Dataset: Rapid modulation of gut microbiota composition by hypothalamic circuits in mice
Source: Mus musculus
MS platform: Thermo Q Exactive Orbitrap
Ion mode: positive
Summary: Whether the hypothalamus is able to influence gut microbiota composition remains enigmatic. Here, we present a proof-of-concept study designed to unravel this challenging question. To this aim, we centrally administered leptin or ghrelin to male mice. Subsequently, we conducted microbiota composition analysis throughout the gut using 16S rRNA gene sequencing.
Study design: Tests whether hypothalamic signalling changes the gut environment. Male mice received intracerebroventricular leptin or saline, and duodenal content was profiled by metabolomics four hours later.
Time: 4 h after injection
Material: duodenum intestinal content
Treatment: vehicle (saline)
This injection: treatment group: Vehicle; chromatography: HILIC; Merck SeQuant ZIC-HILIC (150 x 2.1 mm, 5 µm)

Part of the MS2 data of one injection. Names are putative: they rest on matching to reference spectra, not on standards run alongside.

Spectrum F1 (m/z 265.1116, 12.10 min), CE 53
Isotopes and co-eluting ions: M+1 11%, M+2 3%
Very strong: 122.0714 [C6H8N3+]
Strong: 81.0449 [C4H5N2+]; 144.0480 [C6H10NOS+]
Medium: 54.0342 [C3H4N+]; 113.0293
Weak: 265.1131 [C12H17N4OS+ precursor]
Result: [M]+, C12H17N4OS, Cc1ncc(C[n+]2csc(CCO)c2C)c(=N)[nH]1, Thiamine [level 2] Stereochemistry is not determined. Belongs to Organoheterocyclic compounds > Diazines.

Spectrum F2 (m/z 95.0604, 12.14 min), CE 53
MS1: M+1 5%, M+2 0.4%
Very strong: 54.0343 [C3H4N+ (loss of C2H3N)]
Result: Ion formula C5H7N2+; adduct and structure open. Estimated probability 1.00.

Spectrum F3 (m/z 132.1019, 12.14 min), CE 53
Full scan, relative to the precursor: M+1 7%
Very strong: 74.0238 [C2H4NO2+ (loss of C4H10)]
Strong: 87.0555; 87.0998
Medium: 61.0109; 86.0965 [C5H12N+ (loss of CH2O2)]; 87.0264; 88.0396 [C3H6NO2+ (loss of C3H8)]; 116.0346
Weak: 70.0289 [C3H4NO+ (loss of C3H10O)]; 91.0583
Result: C6H14NO2+; most likely C6H13NO2 as [M+H]+. No structure assigned. Likely class: Carboxylic acids and derivatives. Estimated probability 0.96.
Possible structures for C6H13NO2 [M+H]+ (probability): 0.47 Leucine, CC(C)CC(N)C(=O)O | 0.06 Isoleucine, CCC(C)C(N)C(=O)O | 0.47 none of these

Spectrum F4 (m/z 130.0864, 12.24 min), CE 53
Very strong: 70.0653 [C4H8N+ (loss of C2H4O2)]
Strong: 60.0560; 71.0129 [C3H3O2+ (loss of C3H9N)]; 71.0493 [C4H7O+ (loss of C2H5NO)]; 84.0809 [C5H10N+ (loss of CH2O2)]; 88.0394 [C3H6NO2+ (loss of C3H6)]
Medium: 57.0702 [C4H9+ (loss of C2H3NO2)]; 74.0964 [C4H12N+ (loss of C2O2)]; 88.0758 [C4H10NO+ (loss of C2H2O)]; 112.0872; 130.0864 [C6H12NO2+ precursor]
Weak: 67.0544 [C5H7+ (loss of CH5NO2)]
Result: Ion formula C6H12NO2+; adduct and structure open. May be an in-source fragment. Estimated probability 1.00.

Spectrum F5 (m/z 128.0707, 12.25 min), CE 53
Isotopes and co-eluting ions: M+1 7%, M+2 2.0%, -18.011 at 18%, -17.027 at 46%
Very strong: 82.0652 [C5H8N+ (loss of CH2O2)]; 128.0708 [C6H10NO2+ precursor]
Strong: 67.0418
Medium: 53.0390 [C4H5+ (loss of C2H5NO2)]; 55.0545 [C4H7+ (loss of C2H3NO2)]; 65.0389 [C5H5+ (loss of CH5NO2)]; 70.0650 [C4H8N+ (loss of C2H2O2)]; 80.0496 [C5H6N+ (loss of CH4O2)]; 81.0338 [C5H5O+ (loss of CH5NO)]; 83.0492 [C5H7O+ (loss of CH3NO)]; 84.0448 [C4H6NO+ (loss of C2H4O)]; 86.0602 [C4H8NO+ (loss of C2H2O)]; 87.0442 [C4H7O2+ (loss of C2H3N)]; 100.0758 [C5H10NO+ (loss of CO)]; 110.0601 [C6H8NO+ (loss of H2O)]; 111.0444 [C6H7O2+ (loss of NH3)]; 122.9949
Result: Ion formula C6H10NO2+; adduct and structure open. Estimated probability 0.99.

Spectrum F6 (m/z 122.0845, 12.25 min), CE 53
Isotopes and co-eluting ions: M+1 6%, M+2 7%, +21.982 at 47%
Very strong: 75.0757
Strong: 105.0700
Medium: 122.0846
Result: No confident match or formula.

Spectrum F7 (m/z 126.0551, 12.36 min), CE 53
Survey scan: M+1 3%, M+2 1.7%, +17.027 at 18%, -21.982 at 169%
Very strong: 108.0446 [C6H6NO+ (loss of H2O)]; 126.0551 [C6H8NO2+ precursor]
Strong: 53.0390 [C4H5+ (loss of C2H3NO2)]; 80.0495 [C5H6N+ (loss of CH2O2)]; 81.0336 [C5H5O+ (loss of CH3NO)]
Medium: 65.9402; 74.9887; 84.9112; 92.0036; 95.8622; 98.0604 [C5H8NO+ (loss of CO)]
Result: C6H8NO2+; most likely C6H7NO2 as [M+H]+. No structure assigned. Estimated probability 0.97.
Possible structures for C6H7NO2 [M+H]+ (probability): 0.06 4-Aminocatechol, Nc1ccc(O)c(O)c1 | 0.04 3-aminobenzene-1,2-diol, Nc1cccc(O)c1O | 0.90 none of these

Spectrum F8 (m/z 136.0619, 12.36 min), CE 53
Very strong: 136.0620 [C5H6N5+ precursor]
Strong: 119.0354 [C5H3N4+ (loss of NH3)]
Medium: 91.0545; 92.0032; 92.0247 [C4H2N3+ (loss of CH4N2)]
Weak: 67.0293 [C3H3N2+ (loss of C2H3N3)]; 73.9414; 94.0401 [C4H4N3+ (loss of CH2N2)]
Result: Ion formula C5H6N5+; adduct and structure open. Likely class: Imidazopyrimidines. Estimated probability 1.00.

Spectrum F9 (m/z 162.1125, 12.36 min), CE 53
Very strong: 162.1127 [C7H16NO3+ precursor]
Strong: 60.0811 [C3H10N+]; 85.0284 [C4H5O2+ (loss of C3H11NO)]; 98.0601 [C5H8NO+ (loss of C2H8O2)]; 103.0391 [C4H7O3+ (loss of C3H9N)]; 116.0710 [C5H10NO2+ (loss of C2H6O)]; 144.0661
Medium: 53.0389 [C4H5+]; 56.0497 [C3H6N+]; 57.0338 [C3H5O+]; 58.0289 [C2H4NO+]; 58.0654 [C3H8N+]; 60.0446 [C2H6NO+]; 69.0334 [C4H5O+ (loss of C3H11NO2)]; 74.0723; 84.0444 [C4H6NO+ (loss of C3H10O2)]; 86.0236 [C3H4NO2+ (loss of C4H12O)]; 97.0284; 100.0398 [C4H6NO2+ (loss of C3H10O)]; 102.0914 [C5H12NO+ (loss of C2H4O2)]; 141.8816
Result: Ion formula C7H16NO3+; adduct and structure open. Likely class: Organonitrogen compounds. Estimated probability 1.00.

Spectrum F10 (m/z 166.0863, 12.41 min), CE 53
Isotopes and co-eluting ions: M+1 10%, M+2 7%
Very strong: 120.0810 [C8H10N+ phenylalanine immonium]
Strong: 103.0544 [C8H7+ (loss of CH5NO2)]
Medium: 79.0543 [C6H7+ (loss of C3H5NO2)]; 91.0544 [C7H7+ benzyl/tropylium]; 95.0493 [C6H7O+ (loss of C3H5NO)]
Weak: 93.0704 [C7H9+ (loss of C2H3NO2)]
Result: [M+H]+, C9H11NO2, NC(Cc1ccccc1)C(=O)O, Phenylalanine [level 2]. Class: Organic acids and derivatives / Carboxylic acids and derivatives.

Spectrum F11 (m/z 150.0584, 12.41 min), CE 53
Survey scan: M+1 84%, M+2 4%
Very strong: 56.0499 [C3H6N+ (loss of C2H6O2S)]; 61.0110 [C2H5S+ (loss of C3H7NO2)]; 104.0530 [C4H10NS+ (loss of CH2O2)]; 133.0320 [C5H9O2S+ (loss of NH3)]
Strong: 102.0552 [C4H8NO2+ (loss of CH4S)]
Medium: 74.0237 [C2H4NO2+ (loss of C3H8S)]; 74.0603 [C3H8NO+ (loss of C2H4OS)]; 87.0265 [C4H7S+ (loss of CH5NO2)]; 150.0586 [C5H12NO2S+ precursor]
Weak: 92.0029; 102.1402
Result: Putatively Methionine (C5H11NO2S, [M+H]+): CSCCC(N)C(=O)O A positional isomer or stereoisomer could give the same spectrum. (Carboxylic acids and derivatives)

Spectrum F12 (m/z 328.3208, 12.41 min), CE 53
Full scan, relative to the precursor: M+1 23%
Very strong: 72.0809 [C4H10N+]; 328.3211 [C20H42NO2+ precursor]
Medium: 53.0028 [C3HO+]; 57.0703 [C4H9+]; 70.0652 [C4H8N+]; 90.0916 [C4H12NO+]; 283.2632 [C18H35O2+ (loss of C2H7N)]
Weak: 56.0502 [C3H6N+]; 69.0385
Result: C20H42NO2+; most likely C20H41NO2 as [M+H]+. No structure assigned. Likely class: Fatty Acyls. Estimated probability 0.98.
Possible structures for C20H41NO2 [M+H]+ (probability): 0.16 2-(dimethylamino)ethyl hexadecanoate, CCCCCCCCCCCCCCCC(=O)OCCN(C)C | 0.09 1-(dimethylamino)ethyl hexadecanoate, CCCCCCCCCCCCCCCC(=O)OC(C)N(C)C | 0.75 none of these

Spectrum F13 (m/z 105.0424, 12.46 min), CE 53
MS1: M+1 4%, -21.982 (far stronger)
Very strong: 64.0161 [C2H3NNa+ (loss of C2H3N)]
Medium: 58.0654; 59.0688; 88.0477; 92.0037
Weak: 85.9989
Result: Ion formula C4H6N2Na+; adduct and structure open. Another ion of the same compound would help confirm this. Estimated probability 0.93.

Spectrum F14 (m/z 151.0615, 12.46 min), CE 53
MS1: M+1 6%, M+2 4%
Very strong: 151.0616 [C6H7N4O+ precursor]
Medium: 110.0350 [C4H4N3O+ (loss of C2H3N)]
Weak: 55.0296 [C2H3N2+ (loss of C4H4N2O)]; 56.0499 [C3H6N+ (loss of C3HN3O)]; 57.0531; 61.0109; 63.0483; 67.0294 [C3H3N2+ (loss of C3H4N2O)]; 69.0448 [C3H5N2+ (loss of C3H2N2O)]; 79.0292 [C4H3N2+ (loss of C2H4N2O)]; 81.0448 [C4H5N2+ (loss of C2H2N2O)]; 82.0400 [C3H4N3+ (loss of C3H3NO)]; 94.0400 [C4H4N3+ (loss of C2H3NO)]; 96.0555 [C4H6N3+ (loss of C2HNO)]; 106.0402 [C5H4N3+ (loss of CH3NO)]; 108.0558 [C5H6N3+ (loss of HNCO)]; 110.0276; 110.0603; 112.9873; 124.0509 [C5H6N3O+ (loss of HCN)]; 127.0965; 133.0509 [C6H5N4+ (loss of H2O)]; 134.0352 [C6H4N3O+ (loss of NH3)]
Result: Ion formula C6H7N4O+; adduct and structure open. Likely class: Imidazopyrimidines. Estimated probability 1.00.

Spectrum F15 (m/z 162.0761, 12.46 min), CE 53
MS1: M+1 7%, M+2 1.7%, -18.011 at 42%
Very strong: 60.0811 [C3H10N+]; 85.0285 [C4H5O2+ (loss of C2H7NO2)]; 98.0601 [C5H8NO+ (loss of CH2O2 + H2O)]; 103.0391 [C4H7O3+ (loss of C2H5NO)]; 116.0709 [C5H10NO2+ (loss of CH2O2)]; 144.0657 [C6H10NO3+ (loss of H2O)]; 162.0763 [C6H12NO4+ precursor]
Strong: 58.0654 [C3H8N+]; 60.0447 [C2H6NO+]; 69.0337 [C4H5O+ (loss of C2H7NO3)]; 70.0653 [C4H8N+ (loss of C2H4O4)]; 72.0443 [C3H6NO+ (loss of C3H6O3)]; 102.0916
Medium: 56.0498 [C3H6N+]; 57.0338 [C3H5O+]; 58.0290 [C2H4NO+]; 84.0447 [C4H6NO+ (loss of C2H6O3)]; 86.0238 [C3H4NO2+ (loss of C3H8O2)]; 91.0544; 92.0011; 97.0288 [C5H5O2+ (loss of CH7NO2)]; 126.0552 [C6H8NO2+ (loss of 2 H2O)]; 129.8327
Result: Ion formula C6H12NO4+; adduct and structure open. Estimated probability 1.00.

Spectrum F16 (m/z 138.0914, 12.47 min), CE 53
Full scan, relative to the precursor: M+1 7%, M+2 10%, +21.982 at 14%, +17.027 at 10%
Very strong: 121.0650 [C8H9O+ (loss of NH3)]
Strong: 95.0492 [C6H7O+ (loss of C2H5N)]; 103.0545 [C8H7+ (loss of H2O + NH3)]
Medium: 53.0390 [C4H5+ (loss of C4H7NO)]; 60.0587; 62.9027; 91.0541 [C7H7+ (loss of CH5NO)]; 92.0016; 93.0700 [C7H9+ (loss of CH3NO)]; 94.0653 [C6H8N+ (loss of C2H4O)]; 105.0444; 138.0917 [C8H12NO+ precursor]
Result: Ion formula C8H12NO+; adduct and structure open. Likely class: Benzene and substituted derivatives. Estimated probability 1.00.

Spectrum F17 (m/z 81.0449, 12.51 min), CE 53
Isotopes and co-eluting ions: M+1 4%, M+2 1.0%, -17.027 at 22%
Very strong: 54.0342 [C3H4N+ (loss of HCN)]; 81.0448 [C4H5N2+ precursor]
Strong: 53.9979
Medium: 53.0390
Result: C4H5N2+; most likely C4H4N2 as [M+H]+. No structure assigned. Estimated probability 0.90.
Possible structures for C4H4N2 [M+H]+ (probability): 0.30 Pyrimidine, c1cncnc1 | 0.17 Pyrazine, c1cnccn1 | 0.09 Succinonitrile, N#CCCC#N | 0.08 Pyridazine, c1ccnnc1 | 0.06 cyclobut-3-ene-1,2-diimine, N=c1ccc1=N | 0.30 none of these

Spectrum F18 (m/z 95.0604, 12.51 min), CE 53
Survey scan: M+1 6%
Very strong: 54.0343 [C3H4N+ (loss of C2H3N)]
Result: Ion formula C5H7N2+; adduct and structure open. Estimated probability 1.00.

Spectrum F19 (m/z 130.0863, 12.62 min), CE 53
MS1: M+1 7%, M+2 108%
Very strong: 71.0129 [C3H3O2+ (loss of C3H9N)]; 84.0809 [C5H10N+ (loss of CH2O2)]; 88.0394 [C3H6NO2+ (loss of C3H6)]
Strong: 70.0653 [C4H8N+ (loss of C2H4O2)]; 130.0864 [C6H12NO2+ precursor]
Medium: 57.0702 [C4H9+ (loss of C2H3NO2)]; 60.0559; 67.0545 [C5H7+ (loss of CH5NO2)]; 74.0965 [C4H12N+ (loss of C2O2)]; 85.0397; 86.0601 [C4H8NO+ (loss of C2H4O)]; 95.0493 [C6H7O+ (loss of H2O + NH3)]; 112.0753 [C6H10NO+ (loss of H2O)]
Weak: 53.0024 [C3HO+ (loss of C3H11NO)]; 56.0499 [C3H6N+ (loss of C3H6O2)]; 88.0756 [C4H10NO+ (loss of C2H2O)]
Result: C6H12NO2+; most likely C6H11NO2 as [M+H]+. No structure assigned. Likely class: Carboxylic acids and derivatives. Estimated probability 0.96.
Possible structures for C6H11NO2 [M+H]+ (probability): 0.33 Pipecolic acid, O=C(O)C1CCCCN1 | 0.04 2-iminohexanoic acid, CCCCC(=N)C(=O)O | 0.63 none of these

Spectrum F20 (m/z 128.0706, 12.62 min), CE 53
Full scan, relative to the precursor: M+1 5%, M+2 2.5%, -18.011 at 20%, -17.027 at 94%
Very strong: 82.0652 [C5H8N+ (loss of CH2O2)]; 128.0708 [C6H10NO2+ precursor]
Strong: 80.0497 [C5H6N+ (loss of CH4O2)]
Medium: 53.0391 [C4H5+ (loss of C2H5NO2)]; 54.0342 [C3H4N+ (loss of C3H6O2)]; 55.0548 [C4H7+ (loss of C2H3NO2)]; 56.0500 [C3H6N+ (loss of C3H4O2)]; 65.0388 [C5H5+ (loss of CH5NO2)]; 67.0420; 69.0339 [C4H5O+ (loss of C2H5NO)]; 70.0654 [C4H8N+ (loss of C2H2O2)]; 81.0338 [C5H5O+ (loss of CH5NO)]; 83.0495 [C5H7O+ (loss of CH3NO)]; 86.0602 [C4H8NO+ (loss of C2H2O)]; 87.0443 [C4H7O2+ (loss of C2H3N)]; 92.0031; 92.0497 [C6H6N+ (loss of 2 H2O)]; 99.9147; 100.0760 [C5H10NO+ (loss of CO)]; 110.0605 [C6H8NO+ (loss of H2O)]; 111.0447 [C6H7O2+ (loss of NH3)]
Weak: 53.0023 [C3HO+ (loss of C3H9NO)]; 57.0653; 61.0025; 93.0406; 108.9485
Result: Ion formula C6H10NO2+; adduct and structure open. Estimated probability 0.99.
